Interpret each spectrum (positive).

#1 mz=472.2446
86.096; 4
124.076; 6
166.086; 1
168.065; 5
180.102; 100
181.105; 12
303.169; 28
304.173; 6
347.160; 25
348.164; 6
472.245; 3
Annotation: Unassigned. Retention 3.3 min.

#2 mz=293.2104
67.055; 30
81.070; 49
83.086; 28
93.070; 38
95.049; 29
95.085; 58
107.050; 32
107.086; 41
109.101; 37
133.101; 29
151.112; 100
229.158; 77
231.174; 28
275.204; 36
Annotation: Formula only (level 4): ion C18H29O3+; adduct uncertain. Retention 3.3 min.
Assigned peaks: 231.174 C16H23O+ | 229.158 C16H21O+ | 151.112 C10H15O+ | 133.101 C10H13+ | 109.101 C8H13+ | 107.086 C8H11+ | 107.050 C7H7O+ | 95.085 C7H11+ | 95.049 C6H7O+ | 93.070 C7H9+ | 83.086 C6H11+ | 81.070 C6H9+ | 67.055 C5H7+

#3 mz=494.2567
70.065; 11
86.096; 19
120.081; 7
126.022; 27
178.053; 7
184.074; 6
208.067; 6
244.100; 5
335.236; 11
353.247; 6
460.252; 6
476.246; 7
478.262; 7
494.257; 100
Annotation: Ion formula probably C26H40NO6S+. This ion alone may not settle the call. Retention 3.3 min.
Assigned peaks: 494.257 C26H40NO6S+ (precursor) | 476.246 C26H38NO5S+ | 353.247 C24H33O2+ | 335.236 C24H31O+ | 244.100 C11H18NO3S+ | 184.074 C9H12O4+• | 178.053 C6H12NO3S+ | 126.022 C2H8NO3S+ | 120.081 C8H10N+ | 86.096 C5H12N+ | 70.065 C4H8N+

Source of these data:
Source: Mus musculus
Mass spectrometer: Q Exactive
Study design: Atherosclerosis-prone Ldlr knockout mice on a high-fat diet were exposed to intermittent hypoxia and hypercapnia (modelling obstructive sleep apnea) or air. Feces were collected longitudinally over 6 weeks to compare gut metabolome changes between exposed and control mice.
Genotype: Ldlr knockout
Material: feces
Medium: high-fat diet
Method: RPLC positive mode Q Exactive
Health: healthy
Time: age 12 weeks
Treatment: air (control)
Study: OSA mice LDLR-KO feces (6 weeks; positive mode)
